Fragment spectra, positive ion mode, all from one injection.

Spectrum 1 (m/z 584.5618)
[60.045,100] C2H6NO+
[282.279,46] C18H36NO+
[264.269,39] C18H34N+
[566.551,36] C36H72NO3+ (loss of H2O)
[300.290,30] C18H38NO2+
[299.139,25]
[301.155,17]
[567.555,15]
[284.295,14] C18H38NO+
[95.086,12] C7H11+
[318.301,11] C18H40NO3+
[57.070,11] C4H9+
[288.147,10]
[71.086,10] C5H11+
[283.283,10]
[81.070,9] C6H9+
[265.253,9] C18H33O+
[265.272,9]
Annotation: Likely formula C36H73NO4 ([M+H]+, ion C36H74NO4+). Observed at 359 s.

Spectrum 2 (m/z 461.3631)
[165.091,100] C10H13O2+
[69.070,70] C5H9+
[95.086,65] C7H11+
[81.070,64] C6H9+
[83.086,57] C6H11+
[139.076,49] C8H11O2+
[109.102,44] C8H13+
[97.101,41] C7H13+
[57.070,30] C4H9+
[123.117,28] C9H15+
[111.117,27] C8H15+
[71.086,23] C5H11+
[167.071,22] C9H11O3+
[177.091,21] C11H13O2+
[151.076,20] C9H11O2+
[443.353,20] C29H47O3+ (loss of H2O)
[55.055,19] C4H7+
[137.060,17] C8H9O2+
Annotation: Composition C29H49O4+; not identified further. Observed at 357 s.

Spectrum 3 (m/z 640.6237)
[60.045,100] C2H6NO+
[282.280,49] C18H36NO+
[264.269,42] C18H34N+
[300.290,34] C18H38NO2+
[622.614,32] C40H80NO3+ (loss of H2O)
[623.617,16]
[95.086,14] C7H11+
[318.301,14] C18H40NO3+
[340.358,14] C22H46NO+
[57.070,13] C4H9+
[81.070,11] C6H9+
[71.086,11] C5H11+
[283.283,9]
[265.253,9] C18H33O+
[109.102,8] C8H13+
[85.101,8] C6H13+
[83.086,8] C6H11+
[265.272,7]
Annotation: Likely formula C40H81NO4 ([M+H]+, ion C40H82NO4+). Class: Sphingolipids. Observed at 356 s.

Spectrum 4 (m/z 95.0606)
[54.034,100] C3H4N+ (loss of C2H3N)
[53.998,69]
[95.061,33] C5H7N2+ precursor
[56.050,8] C3H6N+ (loss of C2HN)
[55.038,5]
[67.030,4] C3H3N2+ (loss of C2H4)
[68.050,3]
[55.030,2]
[69.045,2]
[55.001,1]
[81.045,1]
[67.055,1]
[56.014,1]
Annotation: Composition C5H7N2+; not identified further. Observed at 388 s.

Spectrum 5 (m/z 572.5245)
[60.045,100] C2H6NO+
[282.280,94] C18H36NO+
[264.269,55] C18H34N+
[554.515,42] C34H68NO4+ (loss of H2O)
[300.290,30] C18H38NO2+
[555.518,21]
[283.283,18]
[86.060,16] C4H8NO+
[265.253,15] C18H33O+
[252.269,12] C17H34N+
[536.506,11] C34H66NO3+ (loss of 2 H2O)
[95.086,10] C7H11+
[83.086,9] C6H11+
[265.272,9]
[97.101,9] C7H13+
[69.070,9] C5H9+
[81.070,8] C6H9+
[56.050,8] C3H6N+
Annotation: Composition C34H70NO5+; not identified further. Class: Sphingolipids. Observed at 380 s.

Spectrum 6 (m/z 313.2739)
[313.274,100] C19H37O3+ precursor
[57.070,55] C4H9+
[71.086,46] C5H11+
[95.086,29] C7H11+
[85.101,28] C6H13+
[81.070,20] C6H9+
[83.086,17] C6H11+
[109.102,17] C8H13+
[57.034,15] C3H5O+
[187.112,13]
[69.070,10] C5H9+
[67.055,10] C5H7+
[97.101,9] C7H13+
[123.117,8] C9H15+
[257.248,7] C16H33O2+ (loss of C3H4O)
[55.055,5] C4H7+
[137.133,4] C10H17+
[239.237,4] C16H31O+ (loss of C3H6O2)
Annotation: Composition C19H37O3+; not identified further. Class: Glycerolipids. Observed at 368 s.

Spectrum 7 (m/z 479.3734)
[165.091,100] C10H13O2+
[428.366,69]
[89.060,55]
[83.086,53] C6H11+
[57.070,53] C4H9+
[95.086,46] C7H11+
[109.102,46] C8H13+
[69.070,45] C5H9+
[81.070,44] C6H9+
[71.086,41] C5H11+
[139.076,40] C8H11O2+
[177.092,38] C11H13O2+
[97.101,35] C7H13+
[133.086,32]
[446.373,31]
[164.084,29] C10H12O2+•
[429.369,25]
[85.101,22] C6H13+
Annotation: Composition C29H51O5+; not identified further. Another ion of the same compound would help confirm this. Observed at 356 s.

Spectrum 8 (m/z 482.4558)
[236.238,100] C16H30N+
[264.269,94] C18H34N+
[265.272,19]
[237.241,18]
[81.070,12] C6H9+
[254.248,11] C16H32NO+
[282.279,10] C18H36NO+
[224.238,10] C15H30N+
[252.269,9] C17H34N+
[95.086,8] C7H11+
[169.027,8]
[464.446,8] C30H58NO2+ (loss of H2O)
[82.065,7] C5H8N+
[208.207,6] C14H26N+
[69.070,5] C5H9+
[67.055,4] C5H7+
[109.102,4]
[446.436,4]
Annotation: Fragments are those of a ceramide. Mass fits Cer 30:1;O2, C30H59NO3, as [M+H]+. Observed at 383 s.

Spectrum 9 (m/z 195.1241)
[136.088,100] C7H10N3+ (loss of C2H5NO)
[89.060,60]
[153.077,42] C6H9N4O+ (loss of C3H6)
[178.098,37] C9H12N3O+ (loss of NH3)
[126.067,35] C5H8N3O+ (loss of C4H7N)
[150.103,34] C8H12N3+ (loss of CH3NO)
[113.964,31]
[131.975,22]
[195.124,17] C9H15N4O+ precursor
[112.051,16] C4H6N3O+ (loss of C5H9N)
[137.072,14] C7H9N2O+ (loss of C2H6N2)
[154.098,14] C7H12N3O+ (loss of C2H3N)
[96.044,13] C5H6NO+ (loss of C4H9N3)
[136.076,13] C8H10NO+ (loss of CH5N3)
[123.080,12]
[133.086,12]
[136.051,12] C6H6N3O+ (loss of C3H9N)
[152.082,12] C7H10N3O+ (loss of C2H5N)
Annotation: Composition C9H15N4O+; not identified further. Another ion of the same compound would help confirm this. Observed at 369 s.

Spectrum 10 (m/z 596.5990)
[578.588,100] C38H76NO2+ (loss of H2O)
[256.264,59] C16H34NO+
[60.045,59] C2H6NO+
[579.591,45]
[340.358,41] C22H46NO+
[238.253,40] C16H32N+
[95.086,39] C7H11+
[81.070,38] C6H9+
[284.295,35] C18H38NO+
[312.327,30] C20H42NO+
[282.280,25] C18H36NO+
[83.086,24] C6H11+
[266.285,21] C18H36N+
[67.055,21] C5H7+
[69.070,21] C5H9+
[89.060,20]
[71.086,20] C5H11+
[97.101,19] C7H13+
Annotation: Likely formula C38H77NO3 ([M+H]+, ion C38H78NO3+). Class: Sphingolipids. Observed at 354 s.

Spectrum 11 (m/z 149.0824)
[67.029,100] C3H3N2+ (loss of C4H6N2)
[149.082,41] C7H9N4+ precursor
[109.076,29] C6H9N2+ (loss of CN2)
[87.004,19]
[108.068,19] C6H8N2+•
[108.056,11] C5H6N3+ (loss of C2H3N)
[68.050,9] C4H6N+ (loss of C3H3N3)
[110.020,7]
[122.072,5] C6H8N3+ (loss of HCN)
[107.061,5] C6H7N2+ (loss of CH2N2)
[113.964,5]
[111.079,4]
[84.045,4]
[131.975,4]
[104.053,4]
[109.040,3]
[86.006,3]
[56.050,3]
Annotation: Composition C7H9N4+; not identified further. Observed at 370 s.
Chance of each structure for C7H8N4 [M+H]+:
  8% (2,6-dimethylpyrimidin-4-yl)cyanamide, Cc1cc(NC#N)nc(C)n1
  3% Cc1nc(C)nc(CC#N)n1 (in silico)
  89% none of these

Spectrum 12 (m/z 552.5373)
[250.253,100] C17H32N+
[264.269,35] C18H34N+
[278.284,22] C19H36N+
[251.257,16]
[292.300,11] C20H38N+
[268.264,11] C17H34NO+
[82.065,9] C5H8N+
[238.253,9] C16H32N+
[265.272,7]
[279.288,6]
[282.280,5] C18H36NO+
[534.527,5] C35H68NO2+ (loss of H2O)
[81.070,5] C6H9+
[95.086,5] C7H11+
[184.074,4]
[236.238,4]
[56.050,4]
[67.055,4]
Annotation: Level 3: Cer 35:1;O2 | C35H69NO3 | [M+H]+. Observed at 363 s.

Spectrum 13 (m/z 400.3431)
[85.029,100] C4H5O2+
[400.343,36] C23H46NO4+ precursor
[135.117,23] C10H15+
[275.273,18] C20H35+
[81.070,15] C6H9+
[60.081,13] C3H10N+
[95.086,12] C7H11+
[121.101,9] C9H13+
[57.070,7] C4H9+
[109.101,7] C8H13+
[163.148,6] C12H19+
[341.269,6] C20H37O4+ (loss of C3H9N)
[85.101,5] C6H13+
[107.086,5] C8H11+
[149.133,5] C11H17+
[69.070,5] C5H9+
[71.086,5] C5H11+
[123.117,5] C9H15+
Annotation: Fragments are those of a acylcarnitine. Mass fits CAR 16:0, C23H45NO4, as [M+H]+. Observed at 370 s.

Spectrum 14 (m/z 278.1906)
[278.191,100] C20H24N+ precursor
[233.133,40] C18H17+ (loss of C2H7N)
[91.054,38] C7H7+
[219.057,34]
[105.070,33] C8H9+
[117.070,30] C9H9+
[191.086,16] C15H11+ (loss of C5H13N)
[155.086,11] C12H11+
[84.081,10] C5H10N+
[95.086,7] C7H11+
[218.109,7] C17H14+•
[234.136,7]
[205.101,6] C16H13+ (loss of C4H11N)
[67.055,5] C5H7+
[106.073,5]
[57.070,5] C4H9+
[81.070,5] C6H9+
[192.089,3]
Annotation: Composition C20H24N+; not identified further. Class: Dibenzocycloheptenes. Observed at 362 s.

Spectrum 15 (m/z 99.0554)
[59.061,100]
[99.055,60] C4H7N2O+ precursor
[60.045,38] C2H6NO+ (loss of C2HN)
[58.053,26]
[83.086,23]
[72.069,23]
[81.045,21] C4H5N2+ (loss of H2O)
[58.029,19] C2H4NO+ (loss of C2H3N)
[58.066,18]
[72.045,14] C3H6NO+ (loss of HCN)
[82.065,13]
[55.055,12]
[57.045,12] C2H5N2+ (loss of C2H2O)
[56.050,6] C3H6N+ (loss of HNCO)
[54.034,6] C3H4N+ (loss of CH3NO)
[72.081,4]
[70.065,3]
[83.024,3]
Annotation: Composition C4H7N2O+; not identified further. Observed at 363 s.

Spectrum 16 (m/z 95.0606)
[54.034,100] C3H4N+ (loss of C2H3N)
[53.998,50]
[95.061,31] C5H7N2+ precursor
[56.050,7] C3H6N+ (loss of C2HN)
[55.038,5]
[81.045,3]
[67.029,3]
[68.050,3]
[67.055,2]
[55.030,2]
[55.042,2]
Annotation: Composition C5H7N2+; not identified further. Observed at 362 s.

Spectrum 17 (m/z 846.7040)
[60.045,100] C2H6NO+
[282.280,93] C18H36NO+
[264.269,49] C18H34N+
[666.641,31] C42H84NO4+
[300.290,24] C18H38NO2+
[283.283,17]
[265.253,15] C18H33O+
[667.645,13]
[310.311,12] C20H40NO+
[252.269,12] C17H34N+
[86.060,11] C4H8NO+
[95.086,9] C7H11+
[81.070,9] C6H9+
[265.272,8]
[69.070,8] C5H9+
[83.086,8] C6H11+
[97.101,7] C7H13+
[250.253,7] C17H32N+
Annotation: Likely formula C48H95NO10 ([M+H]+, ion C48H96NO10+). Observed at 379 s.

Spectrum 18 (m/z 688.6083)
[313.274,100] C19H37O3+
[95.086,23] C7H11+
[314.277,22]
[57.070,18] C4H9+
[71.086,18] C5H11+
[81.070,15] C6H9+
[109.102,14] C8H13+
[83.086,14] C6H11+
[85.101,13] C6H13+
[236.238,13] C16H30N+
[97.101,12] C7H13+
[239.237,12] C16H31O+
[264.269,10] C18H34N+
[123.117,8] C9H15+
[59.050,8] C3H7O+
[57.034,7] C3H5O+
[69.070,7] C5H9+
[67.055,7] C5H7+
Annotation: Likely formula C40H78O7 ([M+NH4]+, ion C40H82NO7+). Class: Glycerolipids. Observed at 367 s.
Chance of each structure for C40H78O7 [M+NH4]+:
  6% CCCCCCCCCCCCCCCCCC(=O)OCC(O)COCC(O)COC(=O)CCCCCCCCCCCCCCC (in silico)
  4% CCCCCCCCCCCCCCCCCC(=O)OCC(COC(=O)CCCCCCCCCCCCCCC)OCC(O)CO
  4% CCCCCCCCCCCCCCCCCC(=O)OCC(CO)OC(CO)COC(=O)CCCCCCCCCCCCCCC
  86% none of these

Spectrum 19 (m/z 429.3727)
[429.373,100] C29H49O2+ precursor
[165.091,28] C10H13O2+
[85.029,13] C4H5O2+
[95.086,13] C7H11+
[81.070,12] C6H9+
[71.086,7] C5H11+
[411.363,7] C29H47O+ (loss of H2O)
[109.102,7] C8H13+
[175.112,7] C12H15O+
[69.070,7] C5H9+
[57.070,6] C4H9+
[159.117,5] C12H15+
[83.086,4] C6H11+
[166.095,4]
[107.086,4] C8H11+
[135.117,4] C10H15+
[164.084,4] C10H12O2+•
[163.112,4] C11H15O+
Annotation: Composition C29H49O2+; not identified further. Class: Steroids and steroid derivatives. Observed at 376 s.

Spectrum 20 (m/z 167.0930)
[125.083,100] C5H9N4+ (loss of C2H2O)
[126.067,54] C5H8N3O+ (loss of C2H3N)
[167.093,20] C7H11N4O+ precursor
[150.067,16] C7H8N3O+ (loss of NH3)
[124.087,13] C6H10N3+ (loss of HNCO)
[125.072,13] C6H9N2O+ (loss of CH2N2)
[149.071,10]
[127.062,9] C4H7N4O+ (loss of C3H4)
[127.051,8]
[126.022,8]
[109.076,6] C6H9N2+ (loss of CH2N2O)
[98.048,5]
[120.081,5]
[84.045,4] C4H6NO+ (loss of C3H5N3)
[150.055,3]
[110.060,3]
[139.074,3]
[59.061,3]
Annotation: Composition C7H11N4O+; not identified further. Observed at 360 s.

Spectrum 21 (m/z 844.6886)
[282.280,100] C18H36NO+
[60.045,81] C2H6NO+
[264.269,54] C18H34N+
[300.290,29] C18H38NO2+
[664.625,23] C42H82NO4+
[283.283,16]
[265.253,15] C18H33O+
[95.086,13] C7H11+
[665.628,13]
[86.060,12] C4H8NO+
[81.070,12] C6H9+
[252.269,12] C17H34N+
[666.639,10] C42H84NO4+
[109.102,9] C8H13+
[83.086,8] C6H11+
[265.272,8]
[67.055,7] C5H7+
[97.101,7] C7H13+
Annotation: Likely formula C48H93NO10 ([M+H]+, ion C48H94NO10+). Observed at 386 s.

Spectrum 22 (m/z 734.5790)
[60.045,100] C2H6NO+
[282.279,96] C18H36NO+
[554.515,56] C34H68NO4+
[264.269,49] C18H34N+
[300.290,28] C18H38NO2+
[555.518,24]
[283.283,20]
[265.253,15] C18H33O+
[572.525,13] C34H70NO5+
[536.506,12] C34H66NO3+
[252.269,12] C17H34N+
[86.060,11] C4H8NO+
[265.272,9]
[272.259,9] C16H34NO2+
[83.086,7] C6H11+
[69.070,7] C5H9+
[95.086,7] C7H11+
[81.070,7] C6H9+
Annotation: Likely formula C40H79NO10 ([M+H]+, ion C40H80NO10+). Observed at 379 s.

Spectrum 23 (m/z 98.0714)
[98.071,100] C4H8N3+ precursor
[81.045,77] C4H5N2+ (loss of NH3)
[56.050,39] C3H6N+ (loss of CH2N2)
[57.045,34] C2H5N2+ (loss of C2H3N)
[58.029,25]
[54.034,21] C3H4N+ (loss of CH4N2)
[72.045,20]
[82.065,13]
[58.066,9] C3H8N+ (loss of CN2)
[58.053,8]
[71.061,8] C3H7N2+ (loss of HCN)
[72.069,8]
[70.066,5]
[55.055,5]
[82.048,4]
[56.014,3]
[82.029,3]
[69.045,3]
Annotation: Composition C4H8N3+; not identified further. Observed at 358 s.

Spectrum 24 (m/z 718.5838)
[60.045,100] C2H6NO+
[538.522,52] C34H68NO3+
[282.279,51] C18H36NO+
[264.269,39] C18H34N+
[300.290,35] C18H38NO2+
[539.525,23]
[556.531,18] C34H70NO4+
[256.264,17] C16H34NO+
[318.301,13] C18H40NO3+
[57.070,11] C4H9+
[265.253,11] C18H33O+
[283.283,10]
[95.086,10] C7H11+
[71.086,8] C5H11+
[81.070,8] C6H9+
[520.511,7] C34H66NO2+
[83.086,7] C6H11+
[265.272,7]
Annotation: Likely formula C40H79NO9 ([M+H]+, ion C40H80NO9+). Class: Fatty Acyls. Observed at 384 s.

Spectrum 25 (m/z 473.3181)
[361.193,100] C21H30O3P+
[305.130,46] C17H22O3P+
[417.256,31] C25H38O3P+ (loss of C4H8)
[249.068,28] C13H14O3P+
[362.196,25]
[57.070,10] C4H9+
[418.259,10]
[306.134,9]
[473.318,6] C29H46O3P+ precursor
[258.185,6]
[250.071,4]
[363.199,2]
[81.070,2]
[95.086,1]
[242.154,1]
[69.070,1]
[165.091,1]
[147.117,1]
Annotation: Likely formula C29H45O3P ([M+H]+, ion C29H46O3P+). Class: Benzene and substituted derivatives. Observed at 358 s.
Chance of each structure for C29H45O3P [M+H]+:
  25% CC(C)(C)c1ccc(OP(C)(=O)Oc2ccc(C(C)(C)C)cc2C(C)(C)C)c(C(C)(C)C)c1
  14% bis(2,4-ditert-butylphenyl) methyl phosphite, COP(Oc1ccc(C(C)(C)C)cc1C(C)(C)C)Oc1ccc(C(C)(C)C)cc1C(C)(C)C
  11% Cc1cc(C(C)(C)C)c(OP(O)Oc2ccc(C(C)(C)C)cc2C(C)(C)C)c(C(C)(C)C)c1
  50% none of these

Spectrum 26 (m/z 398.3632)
[86.097,100] C5H12N+
[132.103,63] C6H14NO2+
[85.029,12]
[87.100,6]
[133.106,5]
[57.070,4]
[69.070,4]
[95.086,3] C7H11+
[81.070,3] C6H9+
[71.086,2]
[109.102,2] C8H13+
[165.092,2]
[203.107,2]
[85.101,2] C6H13+
[83.086,1] C6H11+
[352.358,1]
[60.081,1]
[123.117,1] C9H15+
Annotation: Level 2: C24H47NO3 | [M+H]+ | CCCCCCCCCCCCCCCCCC(=O)NC(CC(C)C)C(=O)O Chain isomers are possible. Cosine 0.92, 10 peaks. Observed at 355 s.

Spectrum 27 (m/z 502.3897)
[180.102,100] C10H14NO2+
[138.092,20] C8H12NO+
[442.369,17] C29H48NO2+ (loss of C2H4O2)
[181.106,12]
[165.091,11] C10H13O2+
[484.379,10] C31H50NO3+ (loss of H2O)
[164.071,8] C9H10NO2+
[69.070,7] C5H9+
[81.070,7] C6H9+
[361.193,6]
[139.076,6] C8H11O2+
[95.086,6] C7H11+
[109.101,6] C8H13+
[443.373,6]
[83.086,5] C6H11+
[485.382,4]
[123.117,3]
[417.256,3]
Annotation: Tentative composition C31H52NO4+. Observed at 355 s.

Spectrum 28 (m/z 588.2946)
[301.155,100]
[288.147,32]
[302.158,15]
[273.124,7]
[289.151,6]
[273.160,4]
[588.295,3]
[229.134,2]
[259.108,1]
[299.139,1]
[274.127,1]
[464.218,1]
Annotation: Unassigned. Observed at 362 s.

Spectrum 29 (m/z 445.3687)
[165.091,100] C10H13O2+
[139.076,60] C8H11O2+
[69.070,51] C5H9+
[57.070,42] C4H9+
[83.086,41] C6H11+
[97.101,35] C7H13+
[71.086,33] C5H11+
[81.070,32] C6H9+
[95.086,31] C7H11+
[137.060,29] C8H9O2+
[428.365,29] C29H48O2+•
[111.117,25] C8H15+
[85.101,20] C6H13+
[109.101,19] C8H13+
[205.123,18] C13H17O2+
[151.076,17] C9H11O2+
[164.083,15] C10H12O2+•
[55.055,14] C4H7+
Annotation: Composition C29H49O3+; not identified further. Observed at 387 s.

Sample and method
Source: Mus musculus
Acquired on: Q-Exactive
Study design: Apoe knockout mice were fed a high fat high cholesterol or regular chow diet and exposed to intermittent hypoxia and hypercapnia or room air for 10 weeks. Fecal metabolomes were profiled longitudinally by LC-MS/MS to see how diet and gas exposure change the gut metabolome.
Genotype: Apoe knockout
Material: feces
Title: ApoEKO IHC mousegut
